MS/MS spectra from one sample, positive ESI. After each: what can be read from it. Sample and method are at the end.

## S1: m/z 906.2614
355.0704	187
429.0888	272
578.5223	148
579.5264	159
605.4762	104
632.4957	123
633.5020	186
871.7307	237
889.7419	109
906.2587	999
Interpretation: No confident match or formula. Eluted at 9.2 min.

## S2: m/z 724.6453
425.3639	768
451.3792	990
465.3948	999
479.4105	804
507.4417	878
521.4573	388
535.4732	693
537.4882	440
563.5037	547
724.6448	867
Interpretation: Lipid: TG 41:1 (C44H82O6, [M+NH4]+). Eluted at 9.3 min.
Peak assignments: 425.3639 C26H49O4+; 451.3792 C28H51O4+; 465.3948 C29H53O4+; 479.4105 C30H55O4+; 507.4417 C32H59O4+; 521.4573 C33H61O4+; 535.4732 C34H63O4+ (C10H23NO2 lost); 537.4882 C34H65O4+ (C10H21NO2 lost); 563.5037 C36H67O4+ (C8H19NO2 lost); 724.6448 precursor

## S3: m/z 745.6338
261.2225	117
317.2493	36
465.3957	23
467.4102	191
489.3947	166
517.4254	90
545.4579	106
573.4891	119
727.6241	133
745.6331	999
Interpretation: C47H85O6+; most likely C47H84O6 as [M+H]+. No structure assigned. Likely class: Glycerolipids. Eluted at 9.3 min.
Peak assignments: 261.2225 C18H29O+; 317.2493 C21H33O2+; 465.3957 C29H53O4+; 467.4102 C29H55O4+; 489.3947 C31H53O4+; 517.4254 C33H57O4+; 545.4579 C35H61O4+; 573.4891 C37H65O4+ (C10H20O2 lost); 727.6241 C47H83O5+ (H2O lost); 745.6331 precursor

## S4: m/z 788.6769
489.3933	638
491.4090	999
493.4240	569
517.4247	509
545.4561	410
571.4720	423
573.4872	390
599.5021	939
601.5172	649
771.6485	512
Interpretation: Lipid: TG 46:4 (C49H86O6, [M+NH4]+). Sum composition; the individual chains are not resolved. Eluted at 9.3 min.
Peak assignments: 489.3933 C31H53O4+; 491.4090 C31H55O4+; 493.4240 C31H57O4+; 517.4247 C33H57O4+; 545.4561 C35H61O4+; 571.4720 C37H63O4+; 573.4872 C37H65O4+; 599.5021 C39H67O4+ (C10H23NO2 lost); 601.5172 C39H69O4+ (C10H21NO2 lost); 771.6485 C49H87O6+ (NH3 lost)

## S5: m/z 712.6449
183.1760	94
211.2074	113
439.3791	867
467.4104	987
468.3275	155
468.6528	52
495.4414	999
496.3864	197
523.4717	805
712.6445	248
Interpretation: Level 3: TG 40:0 | C43H82O6 | [M+NH4]+. Sum composition; the individual chains are not resolved. Eluted at 9.3 min.
Peak assignments: 183.1760 C12H23O+; 211.2074 C14H27O+; 439.3791 C27H51O4+; 467.4104 C29H55O4+; 495.4414 C31H59O4+; 523.4717 C33H63O4+ (C10H23NO2 lost); 712.6445 precursor

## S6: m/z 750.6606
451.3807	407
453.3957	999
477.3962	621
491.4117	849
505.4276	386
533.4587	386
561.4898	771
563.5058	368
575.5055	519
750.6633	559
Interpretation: [M+NH4]+ of TG 43:2, C46H84O6 (rule-based lipid annotation). Sum composition; the individual chains are not resolved. Eluted at 9.3 min.
Peak assignments: 451.3807 C28H51O4+; 453.3957 C28H53O4+; 477.3962 C30H53O4+; 491.4117 C31H55O4+; 505.4276 C32H57O4+; 533.4587 C34H61O4+; 561.4898 C36H65O4+ (C10H23NO2 lost); 563.5058 C36H67O4+ (C10H21NO2 lost); 575.5055 C37H67O4+ (C9H21NO2 lost); 750.6633 precursor

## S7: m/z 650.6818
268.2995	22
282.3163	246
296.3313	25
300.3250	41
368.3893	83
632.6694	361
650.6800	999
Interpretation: C43H88NO2+; most likely C43H87NO2 as [M+H]+. No structure assigned. Likely class: Sphingolipids. Eluted at 9.4 min.
Chance of each structure for C43H87NO2 [M+H]+: CCCCCCCCCCCCCCCCCCCCCCCC(=O)NC(CC)C(O)CCCCCCCCCCCCCCC (in silico), p=0.08; CCCCCCCCCCCCCCCCCCCCCCCC(=O)NC(C)C(O)CCCCCCCCCCCCCCCC (in silico), p=0.07; none of these, p=0.85
Peak assignments: 268.2995 C18H38N+; 282.3163 C19H40N+; 296.3313 C20H42N+; 368.3893 C24H50NO+; 632.6694 C43H86NO+ (H2O lost); 650.6800 precursor

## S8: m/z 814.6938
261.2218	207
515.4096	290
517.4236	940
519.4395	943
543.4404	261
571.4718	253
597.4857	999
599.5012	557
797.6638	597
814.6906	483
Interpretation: triacylglycerol; TG 48:5; C51H88O6; [M+NH4]+. Sum composition; the individual chains are not resolved. Eluted at 9.4 min.
Peak assignments: 261.2218 C18H29O+; 515.4096 C33H55O4+; 517.4236 C33H57O4+; 519.4395 C33H59O4+; 543.4404 C35H59O4+; 571.4718 C37H63O4+; 797.6638 C51H89O6+ (NH3 lost); 814.6906 precursor

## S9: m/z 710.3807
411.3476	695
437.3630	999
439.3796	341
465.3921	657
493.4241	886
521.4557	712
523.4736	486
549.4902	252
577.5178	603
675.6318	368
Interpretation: Not annotated. Eluted at 9.4 min.

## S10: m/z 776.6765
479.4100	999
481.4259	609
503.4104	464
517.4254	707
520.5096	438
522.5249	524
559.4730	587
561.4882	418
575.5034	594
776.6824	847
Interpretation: Ion formula C48H90NO6+; adduct and structure open. Likely class: Glycerolipids. Eluted at 9.4 min.
Peak assignments: 479.4100 C30H55O4+; 481.4259 C30H57O4+; 503.4104 C32H55O4+; 517.4254 C33H57O4+; 520.5096 C34H66NO2+; 522.5249 C34H68NO2+; 559.4730 C36H63O4+; 561.4882 C36H65O4+; 575.5034 C37H67O4+; 776.6824 precursor

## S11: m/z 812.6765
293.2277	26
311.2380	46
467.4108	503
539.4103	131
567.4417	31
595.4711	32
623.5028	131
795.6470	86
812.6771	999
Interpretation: Level 3: TG 48:6 | C51H86O6 | [M+NH4]+. Eluted at 9.4 min.
Peak assignments: 293.2277 C22H29+; 311.2380 C22H31O+; 467.4108 C29H55O4+; 539.4103 C35H55O4+; 567.4417 C37H59O4+; 595.4711 C39H63O4+; 623.5028 C41H67O4+ (C10H23NO2 lost); 812.6771 precursor

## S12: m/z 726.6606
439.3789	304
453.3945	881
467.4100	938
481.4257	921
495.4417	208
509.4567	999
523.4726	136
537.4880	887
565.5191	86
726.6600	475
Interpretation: Lipid: TG 41:0 (C44H84O6, [M+NH4]+). Eluted at 9.5 min.
Peak assignments: 439.3789 C27H51O4+; 453.3945 C28H53O4+; 467.4100 C29H55O4+; 481.4257 C30H57O4+; 495.4417 C31H59O4+; 509.4567 C32H61O4+; 523.4726 C33H63O4+; 537.4880 C34H65O4+ (C10H23NO2 lost); 565.5191 C36H69O4+ (C8H19NO2 lost); 726.6600 precursor

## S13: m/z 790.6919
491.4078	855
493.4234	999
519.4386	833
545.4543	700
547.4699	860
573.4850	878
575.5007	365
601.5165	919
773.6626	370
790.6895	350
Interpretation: Lipid: TG 46:3 (C49H88O6, [M+NH4]+). Sum composition; the individual chains are not resolved. Eluted at 9.5 min.

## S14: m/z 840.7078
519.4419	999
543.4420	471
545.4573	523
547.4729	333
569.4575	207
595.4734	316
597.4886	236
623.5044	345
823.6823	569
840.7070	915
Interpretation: Lipid: TG 50:6 (C53H90O6, [M+NH4]+). Eluted at 9.5 min.
Peak assignments: 519.4419 C33H59O4+; 543.4420 C35H59O4+; 545.4573 C35H61O4+; 547.4729 C35H63O4+; 569.4575 C37H61O4+; 595.4734 C39H63O4+; 597.4886 C39H65O4+; 623.5044 C41H67O4+; 823.6823 C53H91O6+ (NH3 lost); 840.7070 precursor

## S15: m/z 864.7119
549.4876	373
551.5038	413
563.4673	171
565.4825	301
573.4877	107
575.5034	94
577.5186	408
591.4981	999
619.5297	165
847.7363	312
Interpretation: Ion formula probably C55H94NO6+. Eluted at 9.5 min.
Peak assignments: 549.4876 C35H65O4+; 551.5038 C35H67O4+; 563.4673 C35H63O5+; 565.4825 C35H65O5+; 573.4877 C37H65O4+; 575.5034 C37H67O4+; 577.5186 C37H69O4+; 591.4981 C37H67O5+; 619.5297 C39H71O5+

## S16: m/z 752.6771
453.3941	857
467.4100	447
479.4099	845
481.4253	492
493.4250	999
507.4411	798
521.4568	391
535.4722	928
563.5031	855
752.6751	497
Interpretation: Level 3: TG 43:1 | C46H86O6 | [M+NH4]+. Sum composition; the individual chains are not resolved. Eluted at 9.6 min.
Peak assignments: 453.3941 C28H53O4+; 467.4100 C29H55O4+; 479.4099 C30H55O4+; 481.4253 C30H57O4+; 493.4250 C31H57O4+; 507.4411 C32H59O4+; 521.4568 C33H61O4+; 535.4722 C34H63O4+; 563.5031 C36H67O4+ (C10H23NO2 lost); 752.6751 precursor

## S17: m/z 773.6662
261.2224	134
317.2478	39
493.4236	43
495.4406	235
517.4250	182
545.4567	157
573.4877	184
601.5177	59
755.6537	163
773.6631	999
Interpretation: C49H89O6+; most likely C49H88O6 as [M+H]+. No structure assigned. Likely class: Glycerolipids. Eluted at 9.6 min.
Peak assignments: 261.2224 C18H29O+; 317.2478 C21H33O2+; 493.4236 C31H57O4+; 495.4406 C31H59O4+; 517.4250 C33H57O4+; 545.4567 C35H61O4+; 573.4877 C37H65O4+; 601.5177 C39H69O4+ (C10H20O2 lost); 755.6537 C49H87O5+ (H2O lost); 773.6631 precursor

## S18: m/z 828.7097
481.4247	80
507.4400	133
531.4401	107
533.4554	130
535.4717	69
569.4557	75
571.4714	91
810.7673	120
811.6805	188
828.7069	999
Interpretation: Ion formula C52H94NO6+; adduct and structure open. Likely class: Glycerolipids. Eluted at 9.6 min.
Peak assignments: 481.4247 C30H57O4+; 507.4400 C32H59O4+; 531.4401 C34H59O4+; 533.4554 C34H61O4+; 535.4717 C34H63O4+; 569.4557 C37H61O4+; 571.4714 C37H63O4+; 811.6805 C52H91O6+ (NH3 lost); 828.7069 precursor

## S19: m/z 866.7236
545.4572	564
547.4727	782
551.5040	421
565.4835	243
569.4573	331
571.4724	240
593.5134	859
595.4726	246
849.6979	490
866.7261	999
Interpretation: Lipid: TG 52:7 (C55H92O6, [M+NH4]+). Eluted at 9.6 min.
Peak assignments: 545.4572 C35H61O4+; 547.4727 C35H63O4+; 551.5040 C35H67O4+; 565.4835 C35H65O5+; 569.4573 C37H61O4+; 571.4724 C37H63O4+; 593.5134 C37H69O5+; 595.4726 C39H63O4+; 849.6979 C55H93O6+ (NH3 lost); 866.7261 precursor

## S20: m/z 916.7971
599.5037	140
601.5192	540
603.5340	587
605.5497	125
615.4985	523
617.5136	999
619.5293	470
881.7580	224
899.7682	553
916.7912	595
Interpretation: Formula only (level 4): C57H102O7, [M+NH4]+. Eluted at 9.6 min.
Peak assignments: 599.5037 C39H67O4+; 601.5192 C39H69O4+; 603.5340 C39H71O4+; 605.5497 C39H73O4+; 615.4985 C39H67O5+; 617.5136 C39H69O5+; 619.5293 C39H71O5+; 881.7580 C57H101O6+ (H2O + NH3 lost); 899.7682 C57H103O7+ (NH3 lost); 916.7912 precursor

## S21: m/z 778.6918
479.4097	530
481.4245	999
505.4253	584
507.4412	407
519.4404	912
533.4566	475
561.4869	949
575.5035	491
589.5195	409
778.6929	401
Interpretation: Ion formula C48H92NO6+; adduct and structure open. Likely class: Glycerolipids. Eluted at 9.6 min.
Peak assignments: 479.4097 C30H55O4+; 481.4245 C30H57O4+; 505.4253 C32H57O4+; 507.4412 C32H59O4+; 519.4404 C33H59O4+; 533.4566 C34H61O4+; 561.4869 C36H65O4+; 575.5035 C37H67O4+; 589.5195 C38H69O4+ (C10H23NO2 lost); 778.6929 precursor

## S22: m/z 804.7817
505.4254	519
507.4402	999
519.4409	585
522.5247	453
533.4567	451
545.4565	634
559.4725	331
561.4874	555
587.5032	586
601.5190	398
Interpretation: No confident match or formula. Eluted at 9.7 min.

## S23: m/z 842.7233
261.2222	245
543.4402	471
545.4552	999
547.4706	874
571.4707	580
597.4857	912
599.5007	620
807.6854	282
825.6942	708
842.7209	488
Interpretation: Lipid: TG 50:5 (C53H92O6, [M+NH4]+). Eluted at 9.7 min.
Peak assignments: 261.2222 C18H29O+; 543.4402 C35H59O4+; 545.4552 C35H61O4+; 547.4706 C35H63O4+; 571.4707 C37H63O4+; 807.6854 C53H91O5+ (H2O + NH3 lost); 825.6942 C53H93O6+ (NH3 lost); 842.7209 precursor

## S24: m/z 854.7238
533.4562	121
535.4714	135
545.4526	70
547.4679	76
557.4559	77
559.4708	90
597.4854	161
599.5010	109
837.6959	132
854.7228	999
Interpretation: Lipid: TG 51:6 (C54H92O6, [M+NH4]+). Sum composition; the individual chains are not resolved. Eluted at 9.7 min.
Peak assignments: 533.4562 C34H61O4+; 535.4714 C34H63O4+; 557.4559 C36H61O4+; 559.4708 C36H63O4+; 837.6959 C54H93O6+ (NH3 lost); 854.7228 precursor

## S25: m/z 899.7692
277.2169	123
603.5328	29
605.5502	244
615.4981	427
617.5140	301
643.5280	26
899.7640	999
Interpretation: Unassigned. Eluted at 9.7 min.

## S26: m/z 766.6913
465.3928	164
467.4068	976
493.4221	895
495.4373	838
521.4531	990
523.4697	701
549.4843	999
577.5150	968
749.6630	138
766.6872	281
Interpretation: Level 3: TG 44:1 | C47H88O6 | [M+NH4]+. Eluted at 9.7 min.
Peak assignments: 465.3928 C29H53O4+; 749.6630 C47H89O6+ (NH3 lost); 766.6872 precursor

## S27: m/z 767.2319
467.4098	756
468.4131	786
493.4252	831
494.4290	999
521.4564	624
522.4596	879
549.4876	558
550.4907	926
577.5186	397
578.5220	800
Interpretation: Unassigned. Eluted at 9.7 min.

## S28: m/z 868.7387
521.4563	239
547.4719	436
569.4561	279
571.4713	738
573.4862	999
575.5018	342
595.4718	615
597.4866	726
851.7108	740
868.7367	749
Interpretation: Lipid: TG 52:6 (C55H94O6, [M+NH4]+). Eluted at 9.8 min.
Peak assignments: 521.4563 C33H61O4+; 547.4719 C35H63O4+; 569.4561 C37H61O4+; 571.4713 C37H63O4+; 573.4862 C37H65O4+; 575.5018 C37H67O4+; 595.4718 C39H63O4+; 597.4866 C39H65O4+; 851.7108 C55H95O6+ (NH3 lost); 868.7367 precursor

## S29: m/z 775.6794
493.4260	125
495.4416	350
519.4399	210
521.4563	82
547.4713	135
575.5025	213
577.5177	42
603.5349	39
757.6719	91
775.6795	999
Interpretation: C49H91O6+; most likely C49H90O6 as [M+H]+. No structure assigned. Likely class: Glycerolipids. Eluted at 9.8 min.
Peak assignments: 493.4260 C31H57O4+; 495.4416 C31H59O4+; 519.4399 C33H59O4+; 521.4563 C33H61O4+; 547.4713 C35H63O4+; 575.5025 C37H67O4+; 577.5177 C37H69O4+ (C12H22O2 lost); 603.5349 C39H71O4+ (C10H20O2 lost); 757.6719 C49H89O5+ (H2O lost); 775.6795 precursor

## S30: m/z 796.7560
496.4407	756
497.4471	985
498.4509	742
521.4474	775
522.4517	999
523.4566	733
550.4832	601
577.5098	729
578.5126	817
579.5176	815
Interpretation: Unassigned. Eluted at 9.8 min.

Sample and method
Species: Homo sapiens
Material: white subcutaneous adipose tissue
Method: QTOF positive mode
Dataset: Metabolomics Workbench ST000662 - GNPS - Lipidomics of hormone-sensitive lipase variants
Keywords: Metabolomics Workbench, ST000662, MS analysis
